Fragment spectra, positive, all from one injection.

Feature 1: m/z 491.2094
pic 167.031 / 4; pic 203.052 / 10 C6H12NaO6+; pic 311.146 / 14 C14H24NaO6+;
pic 329.157 / 100 C14H26NaO7+; pic 491.209 / 52 precursor
Interpretation: C20H36NaO12+; most likely C20H36O12 as [M+Na]+. No structure assigned. (p = 0.98). Retention time: 5.6 min.

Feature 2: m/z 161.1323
pic 55.054 / 2; pic 67.054 / 7 C5H7+; pic 69.070 / 12 C5H9+;
pic 70.073 / 4; pic 79.054 / 4 C6H7+; pic 81.070 / 39 C6H9+;
pic 86.096 / 1; pic 91.054 / 12 C7H7+; pic 93.070 / 13 C7H9+;
pic 95.085 / 6 C7H11+; pic 105.070 / 87 C8H9+; pic 107.060 / 5;
pic 107.085 / 2; pic 111.117 / 7 C8H15+; pic 114.091 / 1;
pic 115.094 / 7; pic 119.085 / 41 C9H11+; pic 133.101 / 21 C10H13+;
pic 138.034 / 5; pic 144.081 / 29; pic 159.007 / 2;
pic 161.132 / 100 precursor
Interpretation: The ion is C12H17+. May be an in-source fragment. (p = 0.99). Retention time: 5.7 min.

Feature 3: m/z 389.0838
pic 89.060 / 6 C4H9O2+; pic 97.965 / 4; pic 102.962 / 4;
pic 158.998 / 6; pic 173.134 / 5; pic 175.039 / 18 C10H7O3+;
pic 197.042 / 10 C7H10NaO5+; pic 214.799 / 4; pic 215.033 / 7 C12H7O4+;
pic 215.052 / 48 C7H12NaO6+; pic 221.913 / 4; pic 300.100 / 15;
pic 334.762 / 5; pic 371.073 / 9 C17H16NaO8+; pic 389.083 / 100 precursor
Interpretation: C17H18NaO9+; most likely C17H18O9 as [M+Na]+. No structure assigned. (p = 0.93). Retention time: 5.9 min.
Chance of each structure for C17H18O9 [M+Na]+: O=C(C=Cc1ccc2c(c1)OCO2)OC1CC(O)(C(=O)O)CC(O)C1O (in silico): 0.16; O=C(C=Cc1ccc2c(c1)OCO2)OC1C(O)CC(O)(C(=O)O)CC1O (in silico): 0.07; something else: 0.77

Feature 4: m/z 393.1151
pic 86.096 / 2; pic 167.031 / 1; pic 227.052 / 4 C8H12NaO6+;
pic 271.042 / 7 C9H12NaO8+; pic 289.103 / 2; pic 307.115 / 26 C14H20NaO6+;
pic 331.114 / 4 C16H20NaO6+; pic 349.125 / 100 C16H22NaO7+; pic 393.115 / 92 precursor
Interpretation: C17H22NaO9+; most likely C17H22O9 as [M+Na]+. No structure assigned. (p = 0.98). Retention time: 5.5 min.

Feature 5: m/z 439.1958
pic 52.963 / 3; pic 107.085 / 9 C8H11+; pic 121.101 / 6 C9H13+;
pic 127.040 / 4; pic 133.101 / 100 C10H13+; pic 135.081 / 8 C9H11O+;
pic 137.096 / 52 C9H13O+; pic 142.121 / 4; pic 149.133 / 7 C11H17+;
pic 159.000 / 7; pic 163.147 / 5 C12H19+; pic 173.132 / 7 C13H17+;
pic 191.143 / 47 C13H19O+
Interpretation: The ion is C22H31O9+. (p = 0.94). Retention time: 5.8 min.

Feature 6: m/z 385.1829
pic 85.028 / 3; pic 105.018 / 1; pic 127.039 / 1;
pic 128.042 / 1; pic 136.076 / 3; pic 137.079 / 1;
pic 158.999 / 1; pic 185.042 / 19 C6H10NaO5+; pic 223.130 / 100 C11H20NaO3+;
pic 385.183 / 17 precursor
Interpretation: C17H30NaO8+; most likely C17H30O8 as [M+Na]+. No structure assigned. Likely class: Fatty Acyls. (p = 0.95). Retention time: 5.5 min.

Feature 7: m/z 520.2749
pic 69.034 / 6 C4H5O+; pic 85.028 / 36 C4H5O2+; pic 87.008 / 8 C3H3O3+;
pic 95.085 / 7 C7H11+; pic 97.028 / 19 C5H5O2+; pic 105.018 / 30 C3H5O4+;
pic 105.070 / 46 C8H9+; pic 109.028 / 14 C6H5O2+; pic 109.101 / 10 C8H13+;
pic 119.086 / 10 C9H11+; pic 127.039 / 46 C6H7O3+; pic 137.096 / 11 C9H13O+;
pic 145.049 / 23 C6H9O4+; pic 145.101 / 8 C11H13+; pic 159.029 / 13 C6H7O5+;
pic 159.117 / 7 C12H15+; pic 161.132 / 100 C12H17+; pic 191.179 / 11 C14H23+;
pic 201.164 / 47 C15H21+; pic 219.174 / 58 C15H23O+; pic 231.050 / 9 C9H11O7+;
pic 237.184 / 9 C15H25O2+
Interpretation: C24H42NO11+; most likely C24H38O11 as [M+NH4]+. No structure assigned. (p = 0.99). Retention time: 5.8 min.

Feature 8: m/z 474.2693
pic 69.070 / 2; pic 81.070 / 4; pic 85.028 / 6 C4H5O2+;
pic 93.070 / 4 C7H9+; pic 95.085 / 5 C7H11+; pic 105.070 / 8 C8H9+;
pic 107.085 / 5 C8H11+; pic 117.070 / 4 C9H9+; pic 119.085 / 13 C9H11+;
pic 129.070 / 23 C10H9+; pic 131.086 / 5 C10H11+; pic 133.101 / 3;
pic 143.085 / 31 C11H11+; pic 145.049 / 2; pic 145.101 / 3;
pic 147.080 / 3; pic 157.101 / 29 C12H13+; pic 159.117 / 14 C12H15+;
pic 171.116 / 7 C13H15+; pic 189.163 / 5 C14H21+; pic 199.148 / 100 C15H19+;
pic 217.158 / 28 C15H21O+
Interpretation: C23H40NO9+; most likely C23H36O9 as [M+NH4]+. No structure assigned. Likely class: Prenol lipids. (p = 0.99). Retention time: 5.7 min.

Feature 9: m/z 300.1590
pic 88.076 / 22 C4H10NO+; pic 89.060 / 6; pic 91.054 / 2;
pic 107.049 / 3; pic 119.049 / 43 C8H7O+; pic 133.086 / 3;
pic 137.059 / 12 C8H9O2+; pic 213.091 / 100 C14H13O2+; pic 300.159 / 4 precursor
Interpretation: C18H22NO3+; most likely C18H21NO3 as [M+H]+. No structure assigned. (p = 0.99). Retention time: 5.6 min.

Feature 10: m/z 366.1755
pic 55.018 / 3; pic 61.029 / 3; pic 69.033 / 18 C4H5O+;
pic 71.049 / 4; pic 73.028 / 5 C3H5O2+; pic 81.033 / 11 C5H5O+;
pic 85.028 / 100 C4H5O2+; pic 87.008 / 25 C3H3O3+; pic 97.028 / 30 C5H5O2+;
pic 99.044 / 15 C5H7O2+; pic 105.018 / 71 C3H5O4+; pic 109.028 / 29 C6H5O2+;
pic 126.055 / 3; pic 127.039 / 86 C6H7O3+; pic 129.018 / 3;
pic 145.049 / 30 C6H9O4+; pic 147.029 / 5 C5H7O5+; pic 159.029 / 20 C6H7O5+;
pic 189.039 / 4 C7H9O6+; pic 209.116 / 3; pic 231.049 / 12;
pic 295.118 / 3
Interpretation: C15H28NO9+; most likely C15H24O9 as [M+NH4]+. No structure assigned. (p = 1.00). Retention time: 5.6 min.
Chance of each structure for C15H24O9 [M+NH4]+: CCC=CCCOC1OC(COC(=O)CC(=O)O)C(O)C(O)C1O: 0.43; something else: 0.57

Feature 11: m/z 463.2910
pic 84.081 / 16 C5H10N+; pic 86.096 / 10 C5H12N+; pic 120.081 / 100 C8H10N+;
pic 128.107 / 11 C7H14NO+; pic 129.102 / 36 C6H13N2O+; pic 144.102 / 49 C7H14NO2+;
pic 156.102 / 4; pic 158.999 / 1; pic 161.128 / 62 C7H17N2O2+;
pic 231.149 / 2; pic 258.162 / 1; pic 276.169 / 2;
pic 285.159 / 2; pic 291.170 / 1; pic 308.197 / 39 C16H26N3O3+;
pic 423.675 / 1; pic 463.289 / 7 precursor
Interpretation: C24H39N4O5+; most likely C24H38N4O5 as [M+H]+. No structure assigned. (p = 1.00). Retention time: 5.6 min.
Chance of each structure for C24H38N4O5 [M+H]+: COC(=O)C(CCCCN)NC(=O)C(Cc1ccccc1)NC(=O)C(CC(C)C)NC(C)=O (in silico): 0.14; CCC(C)C(NC(C)=O)C(=O)NC(Cc1ccccc1)C(=O)NC(CCCCN)C(=O)OC (in silico): 0.05; something else: 0.81

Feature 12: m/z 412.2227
pic 72.081 / 35 C4H10N+; pic 85.028 / 3; pic 120.081 / 100 C8H10N+;
pic 129.128 / 3; pic 152.099 / 3; pic 158.949 / 3;
pic 158.998 / 3; pic 159.008 / 4; pic 163.803 / 3;
pic 203.997 / 3; pic 219.148 / 34 C13H19N2O+; pic 225.165 / 3;
pic 263.038 / 3; pic 334.708 / 3
Interpretation: C23H30N3O4+; most likely C23H29N3O4 as [M+H]+. No structure assigned. (p = 0.97). Retention time: 5.5 min.
Chance of each structure for C23H29N3O4 [M+H]+: Val-Phe-Phe, CC(C)C(N)C(=O)NC(Cc1ccccc1)C(=O)NC(Cc1ccccc1)C(=O)O: 0.30; Phe-Val-Phe, CC(C)C(NC(=O)C(N)Cc1ccccc1)C(=O)NC(Cc1ccccc1)C(=O)O: 0.04; something else: 0.66

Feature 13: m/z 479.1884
pic 86.096 / 1; pic 185.042 / 2; pic 213.124 / 2;
pic 227.052 / 4 C8H12NaO6+; pic 231.135 / 16 C13H20NaO2+; pic 243.047 / 1;
pic 245.063 / 9 C8H14NaO7+; pic 271.042 / 8 C9H12NaO8+; pic 273.146 / 2;
pic 289.052 / 18 C9H14NaO9+; pic 375.177 / 4; pic 393.188 / 45 C19H30NaO7+;
pic 417.187 / 10 C21H30NaO7+; pic 435.198 / 100 C21H32NaO8+; pic 479.188 / 51 precursor
Interpretation: C22H32NaO10+; most likely C22H32O10 as [M+Na]+. No structure assigned. (p = 0.97). Retention time: 5.8 min.
Chance of each structure for C22H32O10 [M+Na]+: CC1=CC(=O)CC(C)(C)C1C=CC(C)OC1OC(COC(=O)CC(=O)O)C(O)C(O)C1O (in silico): 0.16; something else: 0.84

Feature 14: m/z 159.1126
pic 55.054 / 3; pic 58.029 / 4 C2H4NO+; pic 69.070 / 15 C5H9+;
pic 72.044 / 9 C3H6NO+; pic 72.081 / 100 C4H10N+; pic 86.096 / 38 C5H12N+;
pic 90.055 / 6 C3H8NO2+; pic 100.039 / 2; pic 100.075 / 1;
pic 103.123 / 4; pic 113.115 / 3; pic 114.091 / 47 C6H12NO+;
pic 118.086 / 22 C5H12NO2+; pic 128.951 / 1; pic 131.118 / 33 C6H15N2O+;
pic 159.115 / 4
Interpretation: The ion is C7H15N2O2+. (p = 1.00). Retention time: 6.0 min.

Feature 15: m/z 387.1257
pic 67.054 / 1; pic 81.070 / 1; pic 105.070 / 7 C8H9+;
pic 127.000 / 8 C3H4NaO4+; pic 139.073 / 7 C6H12NaO2+; pic 158.997 / 1;
pic 167.031 / 23 C6H8NaO4+; pic 185.042 / 14 C6H10NaO5+; pic 227.052 / 40 C8H12NaO6+;
pic 253.032 / 4; pic 271.042 / 100 C9H12NaO8+; pic 289.052 / 3;
pic 301.126 / 8 C12H22NaO7+; pic 343.136 / 13 C14H24NaO8+; pic 387.126 / 28 precursor
Interpretation: C15H24NaO10+; most likely C15H24O10 as [M+Na]+. No structure assigned. (p = 0.99). Retention time: 5.7 min.
Chance of each structure for C15H24O10 [M+Na]+: CCCCCC(=O)OC1OC(COC(=O)CC(=O)O)C(O)C(O)C1O (in silico): 0.17; something else: 0.83

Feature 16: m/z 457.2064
pic 69.034 / 5 C4H5O+; pic 85.028 / 7 C4H5O2+; pic 97.028 / 3;
pic 105.018 / 3; pic 107.085 / 9 C8H11+; pic 109.028 / 3;
pic 109.065 / 4; pic 121.101 / 8 C9H13+; pic 127.039 / 8 C6H7O3+;
pic 133.101 / 100 C10H13+; pic 135.080 / 8 C9H11O+; pic 137.096 / 57 C9H13O+;
pic 145.049 / 3; pic 149.096 / 3; pic 149.132 / 17 C11H17+;
pic 151.111 / 9 C10H15O+; pic 159.028 / 3; pic 163.148 / 3;
pic 165.127 / 14 C11H17O+; pic 173.132 / 8 C13H17+; pic 191.143 / 30 C13H19O+;
pic 209.153 / 46 C13H21O2+
Interpretation: The ion is C22H33O10+. (p = 1.00). Retention time: 5.8 min.

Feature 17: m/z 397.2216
pic 81.070 / 8 C6H9+; pic 85.028 / 19 C4H5O2+; pic 95.085 / 8 C7H11+;
pic 105.070 / 10 C8H9+; pic 107.085 / 8 C8H11+; pic 111.080 / 5 C7H11O+;
pic 119.086 / 14 C9H11+; pic 121.101 / 11 C9H13+; pic 123.081 / 6 C8H11O+;
pic 133.101 / 11 C10H13+; pic 147.117 / 8 C11H15+; pic 157.101 / 7 C12H13+;
pic 159.117 / 11 C12H15+; pic 161.096 / 7 C11H13O+; pic 173.132 / 7 C13H17+;
pic 175.112 / 6 C12H15O+; pic 175.148 / 11 C13H19+; pic 177.127 / 10 C12H17O+;
pic 189.163 / 12 C14H21+; pic 199.148 / 16 C15H19+; pic 217.159 / 29 C15H21O+;
pic 235.169 / 100 C15H23O2+
Interpretation: C21H33O7+; most likely C21H32O7 as [M+H]+. No structure assigned. (p = 0.98). Retention time: 5.8 min.

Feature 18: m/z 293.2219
pic 57.070 / 3; pic 80.049 / 1; pic 106.065 / 1;
pic 117.057 / 1; pic 120.081 / 2; pic 127.112 / 3;
pic 130.065 / 4 C9H8N+; pic 132.081 / 71 C9H10N+; pic 149.107 / 100 C9H13N2+;
pic 275.211 / 77 C17H27N2O+; pic 293.222 / 1 precursor
Interpretation: C17H29N2O2+; most likely C17H28N2O2 as [M+H]+. No structure assigned. (p = 0.98). Retention time: 5.8 min.
Chance of each structure for C17H28N2O2 [M+H]+: CCCCCCCC(=O)NCCCC(O)c1cccnc1 (in silico): 0.20; something else: 0.80

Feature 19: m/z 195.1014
pic 89.060 / 3; pic 105.070 / 2 C8H9+; pic 109.959 / 3;
pic 121.064 / 2; pic 133.065 / 3 C9H9O+; pic 135.044 / 3 C8H7O2+;
pic 135.080 / 2 C9H11O+; pic 136.047 / 2; pic 145.028 / 3;
pic 148.052 / 1; pic 149.060 / 3 C9H9O2+; pic 150.067 / 5 C9H10O2+•;
pic 151.075 / 2 C9H11O2+; pic 162.067 / 2; pic 163.039 / 1;
pic 163.075 / 3 C10H11O2+; pic 164.083 / 17 C10H12O2+•; pic 165.054 / 12 C9H9O3+;
pic 165.091 / 3 C10H13O2+; pic 177.054 / 13; pic 180.078 / 41 C10H12O3+•;
pic 195.101 / 100 precursor
Interpretation: The ion is C11H15O3+. (p = 1.00). Retention time: 5.6 min.

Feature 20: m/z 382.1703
pic 55.018 / 6 C3H3O+; pic 61.029 / 3; pic 69.033 / 18 C4H5O+;
pic 71.049 / 3; pic 73.028 / 10 C3H5O2+; pic 81.033 / 16 C5H5O+;
pic 85.028 / 100 C4H5O2+; pic 87.008 / 24 C3H3O3+; pic 97.028 / 56 C5H5O2+;
pic 99.044 / 21 C5H7O2+; pic 105.018 / 54 C3H5O4+; pic 108.044 / 17;
pic 109.028 / 43 C6H5O2+; pic 126.055 / 13; pic 127.039 / 99 C6H7O3+;
pic 129.018 / 4 C5H5O4+; pic 145.049 / 44 C6H9O4+; pic 147.028 / 8 C5H7O5+;
pic 159.029 / 42 C6H7O5+; pic 230.066 / 3; pic 231.049 / 8;
pic 248.077 / 3
Interpretation: C15H28NO10+; most likely C15H24O10 as [M+NH4]+. No structure assigned. (p = 0.91). Retention time: 5.7 min.
Chance of each structure for C15H24O10 [M+NH4]+: CCCCCC(=O)OC1OC(COC(=O)CC(=O)O)C(O)C(O)C1O (in silico): 0.20; something else: 0.80

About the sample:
Organism or sample type: Nicotiana benthamiana
Mass spectrometer: Q Exactive
Study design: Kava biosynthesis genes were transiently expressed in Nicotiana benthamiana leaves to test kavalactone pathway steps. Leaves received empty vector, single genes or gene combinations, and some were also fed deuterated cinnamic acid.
This injection: genotype: transient expression of PmSPS1 and CYP719A26
Project: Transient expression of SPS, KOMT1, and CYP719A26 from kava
